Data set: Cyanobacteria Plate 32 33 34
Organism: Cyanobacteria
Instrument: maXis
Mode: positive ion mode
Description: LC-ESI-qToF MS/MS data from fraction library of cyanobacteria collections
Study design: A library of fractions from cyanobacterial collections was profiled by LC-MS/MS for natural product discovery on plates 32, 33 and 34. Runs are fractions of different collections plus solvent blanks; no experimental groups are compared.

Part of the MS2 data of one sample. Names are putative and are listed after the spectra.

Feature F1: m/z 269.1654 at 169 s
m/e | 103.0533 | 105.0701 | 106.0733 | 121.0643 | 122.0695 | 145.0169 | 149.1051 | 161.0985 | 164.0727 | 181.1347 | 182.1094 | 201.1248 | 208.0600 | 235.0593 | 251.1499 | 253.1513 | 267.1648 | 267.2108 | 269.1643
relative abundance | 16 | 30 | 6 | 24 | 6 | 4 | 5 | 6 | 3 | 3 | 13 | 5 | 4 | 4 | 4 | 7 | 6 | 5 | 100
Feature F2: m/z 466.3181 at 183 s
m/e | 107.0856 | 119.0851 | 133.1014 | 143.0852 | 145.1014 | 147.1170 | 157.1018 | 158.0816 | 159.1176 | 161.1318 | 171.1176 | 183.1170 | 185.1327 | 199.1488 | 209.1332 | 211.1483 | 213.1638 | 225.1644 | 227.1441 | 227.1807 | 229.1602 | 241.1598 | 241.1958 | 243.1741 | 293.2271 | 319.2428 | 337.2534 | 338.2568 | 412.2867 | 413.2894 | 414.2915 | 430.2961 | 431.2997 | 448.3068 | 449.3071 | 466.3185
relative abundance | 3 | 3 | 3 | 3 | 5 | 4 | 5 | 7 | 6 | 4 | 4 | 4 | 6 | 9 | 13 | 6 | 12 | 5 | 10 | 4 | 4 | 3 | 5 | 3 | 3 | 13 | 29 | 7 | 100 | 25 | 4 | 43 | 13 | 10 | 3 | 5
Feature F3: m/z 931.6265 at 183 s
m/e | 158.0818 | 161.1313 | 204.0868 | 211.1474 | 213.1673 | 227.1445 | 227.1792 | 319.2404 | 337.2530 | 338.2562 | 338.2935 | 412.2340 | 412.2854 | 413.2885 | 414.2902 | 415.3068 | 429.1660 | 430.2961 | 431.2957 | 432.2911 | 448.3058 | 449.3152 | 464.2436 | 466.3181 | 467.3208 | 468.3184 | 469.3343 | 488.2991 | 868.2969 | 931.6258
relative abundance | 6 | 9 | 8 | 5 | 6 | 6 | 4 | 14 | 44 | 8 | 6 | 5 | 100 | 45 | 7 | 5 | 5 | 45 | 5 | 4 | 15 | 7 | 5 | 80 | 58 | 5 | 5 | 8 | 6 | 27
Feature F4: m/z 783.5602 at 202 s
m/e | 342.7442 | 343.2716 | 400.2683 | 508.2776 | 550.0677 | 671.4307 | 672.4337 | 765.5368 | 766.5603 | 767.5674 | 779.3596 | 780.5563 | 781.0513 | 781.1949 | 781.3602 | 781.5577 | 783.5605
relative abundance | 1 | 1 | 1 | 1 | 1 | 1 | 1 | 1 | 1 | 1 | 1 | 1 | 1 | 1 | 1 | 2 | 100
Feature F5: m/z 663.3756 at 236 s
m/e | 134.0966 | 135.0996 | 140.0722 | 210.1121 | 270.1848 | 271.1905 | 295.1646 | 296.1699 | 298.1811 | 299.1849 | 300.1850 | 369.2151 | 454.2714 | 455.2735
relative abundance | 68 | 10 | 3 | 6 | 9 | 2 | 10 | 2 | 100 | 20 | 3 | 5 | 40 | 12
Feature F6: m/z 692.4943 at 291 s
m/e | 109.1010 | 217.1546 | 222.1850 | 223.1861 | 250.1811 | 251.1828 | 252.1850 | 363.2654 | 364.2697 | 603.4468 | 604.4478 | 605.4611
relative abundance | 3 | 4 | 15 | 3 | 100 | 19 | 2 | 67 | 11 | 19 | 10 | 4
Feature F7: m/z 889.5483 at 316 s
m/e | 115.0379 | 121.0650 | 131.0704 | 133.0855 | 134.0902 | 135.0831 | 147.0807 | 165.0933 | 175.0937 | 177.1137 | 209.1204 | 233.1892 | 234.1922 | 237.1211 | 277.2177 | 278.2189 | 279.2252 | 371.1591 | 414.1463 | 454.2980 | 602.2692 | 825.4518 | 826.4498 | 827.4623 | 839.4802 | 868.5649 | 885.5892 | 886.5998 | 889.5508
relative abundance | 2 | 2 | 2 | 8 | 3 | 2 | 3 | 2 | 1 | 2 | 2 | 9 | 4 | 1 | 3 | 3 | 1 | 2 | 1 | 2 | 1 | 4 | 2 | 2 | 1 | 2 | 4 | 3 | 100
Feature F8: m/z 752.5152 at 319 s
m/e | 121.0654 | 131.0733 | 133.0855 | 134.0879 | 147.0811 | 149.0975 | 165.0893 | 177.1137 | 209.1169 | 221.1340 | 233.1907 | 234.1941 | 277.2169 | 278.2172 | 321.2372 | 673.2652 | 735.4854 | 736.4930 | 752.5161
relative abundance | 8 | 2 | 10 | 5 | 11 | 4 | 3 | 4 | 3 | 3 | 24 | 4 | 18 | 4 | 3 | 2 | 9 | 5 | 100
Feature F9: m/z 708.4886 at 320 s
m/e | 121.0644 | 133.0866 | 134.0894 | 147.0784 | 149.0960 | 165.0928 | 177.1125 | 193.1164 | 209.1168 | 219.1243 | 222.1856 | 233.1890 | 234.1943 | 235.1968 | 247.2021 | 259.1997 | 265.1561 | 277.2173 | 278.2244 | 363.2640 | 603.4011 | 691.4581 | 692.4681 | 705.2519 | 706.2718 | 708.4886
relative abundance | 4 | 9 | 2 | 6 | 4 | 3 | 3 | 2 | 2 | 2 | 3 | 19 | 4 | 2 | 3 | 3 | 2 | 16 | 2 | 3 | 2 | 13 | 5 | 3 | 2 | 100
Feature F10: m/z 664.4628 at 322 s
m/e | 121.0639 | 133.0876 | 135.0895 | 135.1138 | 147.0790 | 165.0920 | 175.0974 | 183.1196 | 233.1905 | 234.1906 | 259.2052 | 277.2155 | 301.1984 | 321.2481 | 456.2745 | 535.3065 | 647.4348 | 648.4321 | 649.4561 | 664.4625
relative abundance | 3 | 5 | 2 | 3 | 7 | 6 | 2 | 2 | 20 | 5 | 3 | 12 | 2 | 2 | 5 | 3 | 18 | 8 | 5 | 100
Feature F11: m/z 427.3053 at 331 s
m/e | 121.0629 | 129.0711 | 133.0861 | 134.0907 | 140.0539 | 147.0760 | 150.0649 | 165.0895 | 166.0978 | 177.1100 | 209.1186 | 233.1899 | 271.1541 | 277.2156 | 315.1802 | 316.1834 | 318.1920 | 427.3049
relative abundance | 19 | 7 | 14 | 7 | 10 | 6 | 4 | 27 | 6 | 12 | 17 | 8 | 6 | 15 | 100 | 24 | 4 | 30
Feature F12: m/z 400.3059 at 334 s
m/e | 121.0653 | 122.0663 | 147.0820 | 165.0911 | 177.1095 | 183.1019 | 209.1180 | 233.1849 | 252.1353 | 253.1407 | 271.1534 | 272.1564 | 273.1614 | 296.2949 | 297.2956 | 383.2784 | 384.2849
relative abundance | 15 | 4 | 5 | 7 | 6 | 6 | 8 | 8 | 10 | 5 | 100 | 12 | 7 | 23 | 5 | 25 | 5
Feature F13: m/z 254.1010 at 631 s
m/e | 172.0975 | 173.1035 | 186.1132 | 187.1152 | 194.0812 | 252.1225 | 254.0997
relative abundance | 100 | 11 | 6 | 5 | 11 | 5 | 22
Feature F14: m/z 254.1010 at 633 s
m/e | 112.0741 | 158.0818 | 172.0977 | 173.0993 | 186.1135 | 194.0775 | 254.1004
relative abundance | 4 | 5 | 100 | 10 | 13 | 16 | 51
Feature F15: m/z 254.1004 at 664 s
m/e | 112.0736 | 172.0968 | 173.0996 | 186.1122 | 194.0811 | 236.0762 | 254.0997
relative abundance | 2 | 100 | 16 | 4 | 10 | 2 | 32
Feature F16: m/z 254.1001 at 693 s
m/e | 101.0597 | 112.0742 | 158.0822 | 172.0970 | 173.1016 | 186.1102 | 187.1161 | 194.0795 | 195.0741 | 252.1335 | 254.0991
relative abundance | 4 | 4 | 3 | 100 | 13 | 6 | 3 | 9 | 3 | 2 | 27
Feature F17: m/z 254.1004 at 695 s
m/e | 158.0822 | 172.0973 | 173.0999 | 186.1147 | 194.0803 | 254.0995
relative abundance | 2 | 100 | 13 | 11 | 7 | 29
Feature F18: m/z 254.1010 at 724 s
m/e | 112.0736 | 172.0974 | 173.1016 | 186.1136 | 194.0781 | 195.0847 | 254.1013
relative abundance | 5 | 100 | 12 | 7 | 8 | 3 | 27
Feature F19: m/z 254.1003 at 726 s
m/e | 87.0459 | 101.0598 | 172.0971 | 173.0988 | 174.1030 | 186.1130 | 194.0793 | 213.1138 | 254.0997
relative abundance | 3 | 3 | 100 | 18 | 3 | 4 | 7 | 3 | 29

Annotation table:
F1 (269.1654): C17H21N2O+; most likely C17H20N2O as [M+H]+. No structure assigned. (p = 0.96).
Chance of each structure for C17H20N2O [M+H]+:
0.14 1,3-Diphenethylurea, O=C(NCCc1ccccc1)NCCc1ccccc1
0.86 something else
Assigned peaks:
269.1643 precursor
182.1094 C14H14+•
181.1347 C10H17N2O+ (loss of C7H4)
121.0643 C8H9O+
105.0701 C8H9+
103.0533 C8H7+
F2 (466.3181): C26H43NO6, seen as [M+H]+. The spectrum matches glycocholic acid, C(CC(C)C1CCC2C3C(O)CC4CC(O)CCC4(C)C3CC(O)C12C)C(O)=NCC(=O)O (MSI level 2).
Assigned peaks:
466.3185 precursor
448.3068 C26H42NO5+ (loss of H2O)
430.2961 C26H40NO4+ (loss of 2 H2O)
412.2867 C26H38NO3+ (loss of 3 H2O)
337.2534 C24H33O+
319.2428 C24H31+
243.1741 C17H23O+
241.1958 C18H25+
241.1598 C17H21O+
229.1602 C16H21O+
227.1807 C17H23+
227.1441 C16H19O+
225.1644 C17H21+
213.1638 C16H21+
211.1483 C16H19+
209.1332 C16H17+
199.1488 C15H19+
185.1327 C14H17+
183.1170 C14H15+
171.1176 C13H15+
159.1176 C12H15+
158.0816 C7H12NO3+ (piece *C(C)CCC(O)=NCC(=O)O)
157.1018 C12H13+
F3 (931.6265): The ion is C52H87N2O12+.
Assigned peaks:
931.6258 precursor
488.2991 C28H42NO6+
468.3184 C22H46NO9+
467.3208 C23H47O9+
466.3181 C26H44NO6+
464.2436 C28H34NO5+
449.3152 C29H41N2O2+
448.3058 C26H42NO5+
432.2911 C29H38NO2+
431.2957 C30H39O2+
430.2961 C26H40NO4+
415.3068 C23H43O6+
412.2854 C26H38NO3+
412.2340 C21H34NO7+
337.2530 C24H33O+
319.2404 C24H31+
227.1792 C17H23+
211.1474 C16H19+
204.0868 C8H14NO5+
161.1313 C12H17+
158.0818 C7H12NO3+
F4 (783.5602): No annotation.
F5 (663.3756): C37H51N4O7+; most likely C37H50N4O7 as [M+H]+. No structure assigned. (p = 1.00).
Chance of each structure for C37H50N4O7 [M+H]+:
0.13 C#CCCCCC(C)C(=O)N(C)C(Cc1ccccc1)C(=O)NC(C)C(=O)N(C)C(C)C(=O)N(C)C(Cc1ccc(OC)cc1)C(=O)O (in silico)
0.87 something else
Assigned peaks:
298.1811 C19H24NO2+
295.1646 C15H23N2O4+
270.1848 C18H24NO+
210.1121 C11H16NO3+
134.0966 C9H12N+
F6 (692.4943): C37H66N5O7+; most likely C37H65N5O7 as [M+H]+. No structure assigned.
Chance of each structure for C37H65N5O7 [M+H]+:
0.22 C#CCCCCC(C)C(=O)N(C)C(C(=O)N(C)C(C(=O)NC(C(=O)N(C)C(C(=O)NC(C)C(=O)O)C(C)CC)C(C)CC)C(C)C)C(C)C (in silico)
0.78 something else
Assigned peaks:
605.4611 C34H61N4O5+ (loss of C3H5NO2)
604.4478 C35H60N2O6+•
603.4468 C34H59N4O5+ (loss of C3H7NO2)
363.2654 C21H35N2O3+
250.1811 C15H24NO2+
222.1850 C14H24NO+
217.1546 C10H21N2O3+
F7 (889.5483): Unknown.
F8 (752.5152): C38H74NO13+; most likely C38H70O13 as [M+NH4]+. No structure assigned.
Chance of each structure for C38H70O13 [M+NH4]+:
0.48 CC(C)(C)CC(C)(C)c1ccc(OCCOCCOCCOCCOCCOCCOCCOCCOCCOCCOCCOCCO)cc1
0.12 CCCCCCCCc1ccc(OCCOCCOCCOCCOCCOCCOCCOCCOCCOCCOCCOCCO)cc1
0.40 something else
Assigned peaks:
752.5161 precursor
735.4854 C38H71O13+ (loss of NH3)
277.2169 C18H29O2+
233.1907 C16H25O+
209.1169 C12H17O3+
177.1137 C11H15NO+•
147.0811 C10H11O+
133.0855 C6H13O3+
121.0654 C8H9O+
F9 (708.4886): C36H70NO12+; most likely C36H66O12 as [M+NH4]+. No structure assigned. (p = 0.92).
Chance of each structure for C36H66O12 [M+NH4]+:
0.51 Octoxynol-11, CC(C)(C)CC(C)(C)c1ccc(OCCOCCOCCOCCOCCOCCOCCOCCOCCOCCOCCO)cc1
0.11 CCCCCCCCc1ccc(OCCOCCOCCOCCOCCOCCOCCOCCOCCOCCOCCO)cc1
0.38 something else
Assigned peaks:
708.4886 precursor
691.4581 C36H67O12+ (loss of NH3)
603.4011 C31H57NO10+•
278.2244 C18H30O2+•
277.2173 C18H29O2+
233.1890 C16H25O+
222.1856 C14H24NO+
219.1243 C13H17NO2+•
209.1168 C12H17O3+
177.1125 C8H17O4+
149.0960 C10H13O+
133.0866 C6H13O3+
121.0644 C8H9O+
F10 (664.4628): The ion is C34H66NO11+. (p = 0.97).
Assigned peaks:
664.4625 precursor
648.4321 C33H62NO11+ (loss of CH4)
647.4348 C34H63O11+ (loss of NH3)
277.2155 C18H29O2+
259.2052 C18H27O+
233.1905 C16H25O+
175.0974 C8H15O4+
165.0920 C10H13O2+
121.0639 C8H9O+
F11 (427.3053): The ion is C24H43O6+. This ion alone may not settle the call.
Assigned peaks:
427.3049 precursor
315.1802 C16H27O6+
277.2156 C18H29O2+
271.1541 C14H23O5+
233.1899 C16H25O+
F12 (400.3059): The ion is C22H42NO5+.
Assigned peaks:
383.2784 C22H39O5+ (loss of NH3)
296.2949 C19H38NO+
271.1534 C14H23O5+
209.1180 C12H17O3+
183.1019 C10H15O3+
165.0911 C10H13O2+
121.0653 C8H9O+
F13 (254.1010): C10H17NNaO5+; most likely C10H17NO5 as [M+Na]+. No structure assigned.
Chance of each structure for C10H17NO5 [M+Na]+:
0.42 2-[acetyl(2-acetyloxyethyl)amino]ethyl acetate, CC(=O)OCCN(CCOC(C)=O)C(C)=O
0.04 (2-acetamido-3-acetyloxybutyl) acetate, CC(=O)NC(COC(C)=O)C(C)OC(C)=O
0.03 CC(=O)OCC(COC(C)=O)N(C)C(C)=O (in silico)
0.51 something else
Assigned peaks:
254.0997 precursor
194.0812 C10H12NO3+ (loss of H5NaO2)
186.1132 C9H16NO3+ (loss of CHNaO2)
172.0975 C8H14NO3+ (loss of C2H3NaO2)
F14 (254.1010): C10H17NNaO5+; most likely C10H17NO5 as [M+Na]+. No structure assigned. (p = 0.91).
Chance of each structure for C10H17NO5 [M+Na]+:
0.42 2-[acetyl(2-acetyloxyethyl)amino]ethyl acetate, CC(=O)OCCN(CCOC(C)=O)C(C)=O
0.04 (2-acetamido-3-acetyloxybutyl) acetate, CC(=O)NC(COC(C)=O)C(C)OC(C)=O
0.03 CC(=O)OCC(COC(C)=O)N(C)C(C)=O (in silico)
0.51 something else
Assigned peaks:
254.1004 precursor
194.0775 C8H13NNaO3+ (loss of C2H4O2)
186.1135 C9H16NO3+ (loss of CHNaO2)
172.0977 C8H14NO3+ (loss of C2H3NaO2)
158.0818 C7H12NO3+ (loss of C3H5NaO2)
112.0741 C4H11NNaO+
F15 (254.1004): C10H17NNaO5+; most likely C10H17NO5 as [M+Na]+. No structure assigned. Class: Carboxylic acids and derivatives.
Chance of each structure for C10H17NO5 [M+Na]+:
0.42 2-[acetyl(2-acetyloxyethyl)amino]ethyl acetate, CC(=O)OCCN(CCOC(C)=O)C(C)=O
0.04 (2-acetamido-3-acetyloxybutyl) acetate, CC(=O)NC(COC(C)=O)C(C)OC(C)=O
0.03 CC(=O)OCC(COC(C)=O)N(C)C(C)=O (in silico)
0.51 something else
Assigned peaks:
254.0997 precursor
194.0811 C10H12NO3+ (loss of H5NaO2)
186.1122 C9H16NO3+ (loss of CHNaO2)
172.0968 C8H14NO3+ (loss of C2H3NaO2)
F16 (254.1001): C10H17NNaO5+; most likely C10H17NO5 as [M+Na]+. No structure assigned. Class: Carboxylic acids and derivatives.
Chance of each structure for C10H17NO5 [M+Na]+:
0.42 2-[acetyl(2-acetyloxyethyl)amino]ethyl acetate, CC(=O)OCCN(CCOC(C)=O)C(C)=O
0.04 (2-acetamido-3-acetyloxybutyl) acetate, CC(=O)NC(COC(C)=O)C(C)OC(C)=O
0.03 CC(=O)OCC(COC(C)=O)N(C)C(C)=O (in silico)
0.51 something else
Assigned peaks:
254.0991 precursor
194.0795 C8H13NNaO3+ (loss of C2H4O2)
172.0970 C8H14NO3+ (loss of C2H3NaO2)
F17 (254.1004): C10H17NNaO5+; most likely C10H17NO5 as [M+Na]+. No structure assigned. (p = 0.91).
Chance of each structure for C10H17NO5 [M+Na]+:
0.42 2-[acetyl(2-acetyloxyethyl)amino]ethyl acetate, CC(=O)OCCN(CCOC(C)=O)C(C)=O
0.04 (2-acetamido-3-acetyloxybutyl) acetate, CC(=O)NC(COC(C)=O)C(C)OC(C)=O
0.03 CC(=O)OCC(COC(C)=O)N(C)C(C)=O (in silico)
0.51 something else
Assigned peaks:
254.0995 precursor
194.0803 C10H12NO3+ (loss of H5NaO2)
172.0973 C8H14NO3+ (loss of C2H3NaO2)
F18 (254.1010): C10H17NNaO5+; most likely C10H17NO5 as [M+Na]+. No structure assigned.
Chance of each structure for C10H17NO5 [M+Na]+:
0.42 2-[acetyl(2-acetyloxyethyl)amino]ethyl acetate, CC(=O)OCCN(CCOC(C)=O)C(C)=O
0.04 (2-acetamido-3-acetyloxybutyl) acetate, CC(=O)NC(COC(C)=O)C(C)OC(C)=O
0.03 CC(=O)OCC(COC(C)=O)N(C)C(C)=O (in silico)
0.51 something else
Assigned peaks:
254.1013 precursor
194.0781 C8H13NNaO3+ (loss of C2H4O2)
186.1136 C9H16NO3+ (loss of CHNaO2)
172.0974 C8H14NO3+ (loss of C2H3NaO2)
112.0736 C4H11NNaO+
F19 (254.1003): C10H17NNaO5+; most likely C10H17NO5 as [M+Na]+. No structure assigned. (p = 0.91).
Chance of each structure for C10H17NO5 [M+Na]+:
0.42 2-[acetyl(2-acetyloxyethyl)amino]ethyl acetate, CC(=O)OCCN(CCOC(C)=O)C(C)=O
0.04 (2-acetamido-3-acetyloxybutyl) acetate, CC(=O)NC(COC(C)=O)C(C)OC(C)=O
0.03 CC(=O)OCC(COC(C)=O)N(C)C(C)=O (in silico)
0.51 something else
Assigned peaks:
254.0997 precursor
194.0793 C8H13NNaO3+ (loss of C2H4O2)
186.1130 C9H16NO3+ (loss of CHNaO2)
172.0971 C8H14NO3+ (loss of C2H3NaO2)
